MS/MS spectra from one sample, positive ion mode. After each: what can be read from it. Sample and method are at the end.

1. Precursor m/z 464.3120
strong (>30%): 464.312 [precursor] 446.303 [C23H45NO5P+ (loss of H2O)] 310.311 [C20H40NO+] 292.300 [C20H38N+]
medium (5-30%): 390.277 [C20H41NO4P+ (loss of C3H6O2)]
weak (<5%): 173.021 [C3H10O6P+] 155.011 [C3H8O5P+]
Interpretation: Composition C23H47NO6P+; not identified further. Likely class: Glycerophospholipids. Retention time: 130 s.

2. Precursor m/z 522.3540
strong (>30%): 522.352 [precursor] 184.073 [C5H15NO4P+]
medium (5-30%): 504.343 [C26H51NO6P+ (loss of H2O)] 125.000 [C2H6O4P+] 104.108 [C5H14NO+]
weak (<5%): 520.684 339.288 [C21H39O3+] 86.098
Interpretation: Fragments are those of a lysophosphatidylcholine. Mass fits LPC 18:1, C26H52NO7P, as [M+H]+. Retention time: 107 s.

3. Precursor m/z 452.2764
strong (>30%): 452.277 [precursor] 311.258 [C19H35O3+]
medium (5-30%): 434.268 [C21H41NO6P+ (loss of H2O)]
weak (<5%): 435.325 391.227 [C19H36O6P+ (loss of C2H7NO)] 280.267 239.148
Interpretation: Fragments are those of a lysophosphatidylethanolamine. Mass fits LPE 16:1, C21H42NO7P, as [M+H]+. Retention time: 68 s.

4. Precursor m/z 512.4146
strong (>30%): 512.414 [precursor] 327.201 [C14H31O8+]
medium (5-30%): 495.387 [C26H55O8+ (loss of NH3)] 177.112 [C8H17O4+] 133.086 [C6H13O3+] 89.061 [C4H9O2+]
weak (<5%): 283.175 [C12H27O7+]
Interpretation: C26H58NO8+; most likely C26H54O8 as [M+NH4]+. No structure assigned. Likely class: Organooxygen compounds. Retention time: 102 s.
Chance of each structure for C26H54O8 [M+NH4]+: 0.18 Dodecylheptaglycol, CCCCCCCCCCCCOCCOCCOCCOCCOCCOCCOCCO; 0.07 CCCCCCCCCCC(C)OCCOCCOCCOCCOCCOCCOCCO (in silico); 0.06 CCCCCCCC(CCCC)OCCOCCOCCOCCOCCOCCOCCO; 0.69 not listed

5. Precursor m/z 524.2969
strong (>30%): 524.296 [precursor] 339.289 [C21H39O3+]
medium (5-30%): 506.287 [C24H45NO8P+ (loss of H2O)] 419.255 [C21H40O6P+] 352.284 [C21H38NO3+] 265.251 155.010
weak (<5%): 106.050 [C3H8NO3+] 88.040 [C3H6NO2+]
Interpretation: C24H46NO9P, seen as [M+H]+: LPS 18:1. Belongs to lysophosphatidylserine. Retention time: 79 s.

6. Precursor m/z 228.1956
strong (>30%): 228.197 [precursor] 193.159 [C13H21O+ (loss of H2O + NH3)] 175.148 [C13H19+ (loss of 2 H2O + NH3)] 95.085 [C7H11+]
medium (5-30%): 211.169 [C13H23O2+ (loss of NH3)] 155.106 151.149 [C11H19+ (loss of C2H7NO2)] 147.118 [C11H15+ (loss of C2H11NO2)] 137.094 133.101 [C10H13+ (loss of C3H13NO2)] 119.086 [C9H11+] 109.102 [C8H13+] 97.102 [C7H13+] 93.071 [C7H9+] 91.054 [C7H7+] 83.088 81.071 69.072 67.056 55.056
weak (<5%): 123.118 [C9H15+] 79.056
Interpretation: Composition C13H26NO2+; not identified further. Likely class: Fatty Acyls. Retention time: 35 s.

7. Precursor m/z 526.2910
strong (>30%): 526.293 [precursor] 385.274 [C25H37O3+]
medium (5-30%): 508.282 [C27H43NO6P+ (loss of H2O)] 341.295
weak (<5%): 354.284 339.286
Interpretation: LPE 22:6, C27H44NO7P, [M+H]+; lysophosphatidylethanolamine by its class-specific fragments. Retention time: 77 s.

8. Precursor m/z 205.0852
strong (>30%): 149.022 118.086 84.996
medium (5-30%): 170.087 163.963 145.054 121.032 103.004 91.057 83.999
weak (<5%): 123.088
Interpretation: No confident match or formula. Retention time: 71 s.

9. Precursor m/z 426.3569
strong (>30%): 426.356 [precursor]
medium (5-30%): 367.284 [C22H39O4+ (loss of C3H9N)] 85.031
weak (<5%): 325.238 311.222 [C18H31O4+] 297.207 [C17H29O4+] 283.190 [C16H27O4+] 269.175 [C15H25O4+] 265.252 [C18H33O+] 255.160 [C14H23O4+] 247.243 [C18H31+] 241.145 157.050 [C7H9O4+] 149.133 144.102 [C7H14NO2+] 135.117 [C10H15+] 121.102 [C9H13+] 60.084 57.036
Interpretation: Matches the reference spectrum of CAR 18:1: C25H47NO4, ion [M+H]+. Double-bond position and branching are not determined. Compound class: acylcarnitine. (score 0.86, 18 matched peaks). Retention time: 104 s.

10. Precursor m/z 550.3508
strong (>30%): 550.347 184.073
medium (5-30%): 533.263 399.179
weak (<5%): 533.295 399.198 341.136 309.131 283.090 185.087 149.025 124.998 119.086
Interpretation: No annotation. Retention time: 115 s.

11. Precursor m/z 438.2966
strong (>30%): 438.297 [precursor] 420.287 [C21H43NO5P+ (loss of H2O)] 284.295 [C18H38NO+] 266.285 [C18H36N+]
medium (5-30%): 421.352 421.269 364.261 [C18H39NO4P+ (loss of C3H6O2)] 239.149 155.011 [C3H8O5P+]
weak (<5%): 395.255 133.086 89.061
Interpretation: [M+H]+ of C21H44NO6P. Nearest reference: LPE O-16:1; the fit is partial. Belongs to ether lysophosphatidylethanolamine. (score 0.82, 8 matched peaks). Retention time: 127 s.

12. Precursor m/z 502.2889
strong (>30%): 502.291 [precursor] 459.247 [C21H41NaO7P+ (loss of C2H5N)]
medium (5-30%): 441.238 [C21H39NaO6P+ (loss of C2H7NO)] 339.288
weak (<5%): 443.253
Interpretation: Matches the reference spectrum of LPE 18:1: C23H46NO7P, ion [M+Na]+. Belongs to lysophosphatidylethanolamine. Retention time: 117 s.

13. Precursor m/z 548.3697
strong (>30%): 548.369 [precursor]
medium (5-30%): 530.359 [C28H53NO6P+ (loss of H2O)] 195.036 184.074 [C5H15NO4P+]
weak (<5%): 531.271 489.237 125.000 119.086 [C9H11+] 104.108 [C5H14NO+]
Interpretation: lysophosphatidylcholine; LPC 20:2; C28H54NO7P; [M+H]+. Retention time: 119 s.

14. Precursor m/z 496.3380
strong (>30%): 496.337 [precursor] 184.074 [C5H15NO4P+]
medium (5-30%): 478.327 125.000 [C2H6O4P+] 104.108 [C5H14NO+]
weak (<5%): 313.273 [C19H37O3+] 86.098
Interpretation: [M+H]+ of LPC 16:0, C24H50NO7P (rule-based lipid annotation). Retention time: 95 s.

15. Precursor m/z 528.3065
strong (>30%): 528.308 [precursor] 387.287
medium (5-30%): 510.301 [C27H45NO6P+ (loss of H2O)] 356.292
weak (<5%): 511.303 339.289 [C21H39O3+]
Interpretation: Lipid: LPE 22:5 (C27H46NO7P, [M+H]+). Retention time: 91 s.

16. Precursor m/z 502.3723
strong (>30%): 502.373 [precursor] 485.346 [C27H49O7+ (loss of NH3)] 359.205 [C18H31O7+]
medium (5-30%): 484.281 361.273 291.232 247.206 [C17H27O+] 165.091 [C10H13O2+] 133.086 121.066 [C8H9O+]
weak (<5%): 209.117 [C12H17O3+] 177.112 147.081 89.061
Interpretation: C27H52NO7+; most likely C27H48O7 as [M+NH4]+. No structure assigned. Likely class: Benzene and substituted derivatives. Retention time: 91 s.
Chance of each structure for C27H48O7 [M+NH4]+: 0.13 CCCCCCC(C)(C)c1ccc(OCCOCCOCCOCCOCCOCCO)cc1; 0.12 CCCCCCCCCc1ccc(OCCOCCOCCOCCOCCOCCO)cc1; 0.75 not listed

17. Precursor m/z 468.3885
strong (>30%): 468.389 [precursor] 451.361 [C24H51O7+ (loss of NH3)] 283.175 [C12H27O7+]
medium (5-30%): 177.112 133.086 89.061
weak (<5%): 239.149
Interpretation: C24H54NO7+; most likely C24H50O7 as [M+NH4]+. No structure assigned. Likely class: Organooxygen compounds. Retention time: 111 s.
Chance of each structure for C24H50O7 [M+NH4]+: 0.45 Hexaethylene glycol monododecyl ether, CCCCCCCCCCCCOCCOCCOCCOCCOCCOCCO; 0.04 CCCCCCCCCCC(C)OCCOCCOCCOCCOCCOCCO (in silico); 0.03 CCCCCCCC(CCCC)OCCOCCOCCOCCOCCOCCO; 0.48 not listed

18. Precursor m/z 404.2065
strong (>30%): 387.181 [C22H27O6+ (loss of NH3)] 121.065 [C8H9O+] 105.071 [C8H9+]
medium (5-30%): 404.207 [precursor] 267.122 [C14H19O5+] 147.065 [C6H11O4+] 129.055 [C6H9O3+]
weak (<5%): 369.169 281.102 93.070 [C7H9+] 69.036
Interpretation: C22H30NO6+; most likely C22H26O6 as [M+NH4]+. No structure assigned. Retention time: 33 s.
Chance of each structure for C22H26O6 [M+NH4]+: 0.47 Cc1ccc(C2OC3COC(c4ccc(C)cc4)OC3C(C(O)CO)O2)cc1; 0.06 Cc1cccc(C2OC3COC(c4cccc(C)c4)OC3C(C(O)CO)O2)c1; 0.05 Cc1ccccc1C1OC2COC(c3ccccc3C)OC2C(C(O)CO)O1; 0.04 Cc1ccc(C2OCC(C3OC(c4ccc(C)cc4)OC3C(O)CO)O2)cc1; 0.38 not listed

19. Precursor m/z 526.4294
strong (>30%): 526.430 [precursor] 327.202 [C14H31O8+]
medium (5-30%): 509.403 [C27H57O8+ (loss of NH3)] 509.182 453.122 341.305 177.112 133.086 89.061
weak (<5%): 283.175 239.149 223.051 221.138
Interpretation: C27H60NO8+; most likely C27H56O8 as [M+NH4]+. No structure assigned. Likely class: Organooxygen compounds. Retention time: 128 s.

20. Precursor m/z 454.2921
strong (>30%): 454.293 [precursor] 313.274 [C19H37O3+]
medium (5-30%): 436.281 [C21H43NO6P+ (loss of H2O)] 393.239 [C19H38O6P+ (loss of C2H7NO)] 282.280 [C18H36NO+]
Interpretation: Lipid: LPE 16:0 (C21H44NO7P, [M+H]+). Retention time: 102 s.

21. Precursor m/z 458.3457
strong (>30%): 458.345 [precursor] 441.320 [C25H45O6+ (loss of NH3)] 315.180 [C16H27O6+]
medium (5-30%): 291.233 247.206 [C17H27O+] 209.117 [C12H17O3+] 165.091 [C10H13O2+] 133.086 121.065 [C8H9O+] 89.061
weak (<5%): 335.257
Interpretation: C25H48NO6+; most likely C25H44O6 as [M+NH4]+. No structure assigned. Likely class: Benzene and substituted derivatives. Retention time: 91 s.
Chance of each structure for C25H44O6 [M+NH4]+: 0.50 CCCCCCC(C)(C)c1ccc(OCCOCCOCCOCCOCCO)cc1; 0.06 CCCCCCCCCc1ccc(OCCOCCOCCOCCOCCO)cc1; 0.04 CCC(C)CCC(CC)c1ccc(OCCOCCOCCOCCOCCO)cc1; 0.04 CCCCCC(C)(CC)c1ccc(OCCOCCOCCOCCOCCO)cc1; 0.36 not listed

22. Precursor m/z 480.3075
strong (>30%): 480.308 [precursor] 339.289 [C21H39O3+]
medium (5-30%): 462.299 [C23H45NO6P+ (loss of H2O)] 419.257 [C21H40O6P+ (loss of C2H7NO)] 308.295 [C20H38NO+]
weak (<5%): 265.253
Interpretation: [M+H]+ of LPE 18:1, C23H46NO7P (rule-based lipid annotation). The chain is known only by its carbons and double bonds. Retention time: 112 s.

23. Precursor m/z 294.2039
strong (>30%): 277.181 [C17H25O3+ (loss of NH3)] 221.118 [C13H17O3+ (loss of C4H11N)]
medium (5-30%): 294.207 [precursor] 195.036 193.122 [C12H17O2+] 165.055 [C9H9O3+] 137.060 [C8H9O2+]
weak (<5%): 175.112 116.969
Interpretation: Composition C17H28NO3+; not identified further. Retention time: 50 s.

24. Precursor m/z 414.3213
strong (>30%): 414.321 [precursor] 397.294 [C23H41O5+ (loss of NH3)] 271.155 [C14H23O5+]
medium (5-30%): 294.183 209.119 [C12H17O3+] 165.091 [C10H13O2+] 133.087 121.065 [C8H9O+]
weak (<5%): 354.205 293.179 291.234 247.204 89.060 88.077 71.088
Interpretation: Composition C23H44NO5+; not identified further. Retention time: 98 s.

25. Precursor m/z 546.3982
strong (>30%): 546.398 [precursor] 529.372 [C29H53O8+ (loss of NH3)]
medium (5-30%): 403.233 [C20H35O8+] 291.231 [C19H31O2+] 247.205 [C17H27O+] 184.074 [C9H12O4+•] 133.086
weak (<5%): 544.650 528.346 335.255 315.179 209.115 177.113 165.091 [C10H13O2+] 121.065 [C8H9O+] 89.061
Interpretation: C29H56NO8+; most likely C29H52O8 as [M+NH4]+. No structure assigned. Likely class: Benzene and substituted derivatives. Retention time: 95 s.
Chance of each structure for C29H52O8 [M+NH4]+: 0.31 CCCCCCC(C)(C)c1ccc(OCCOCCOCCOCCOCCOCCOCCO)cc1; 0.15 CCCCCCCCCc1ccc(OCCOCCOCCOCCOCCOCCOCCO)cc1; 0.05 CCC(C)CCC(CC)c1ccc(OCCOCCOCCOCCOCCOCCOCCO)cc1; 0.04 CC(C)CCCCCCc1ccc(OCCOCCOCCOCCOCCOCCOCCO)cc1; 0.45 not listed

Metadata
Source: Mus musculus
Sample: time: 36 weeks of age; material: sciatic nerve; genotype: wild type; method: QTOF positive mode; strain: BKS (C57BLKS/J); treatment: high-fat diet (54% kcal lard)
Dataset: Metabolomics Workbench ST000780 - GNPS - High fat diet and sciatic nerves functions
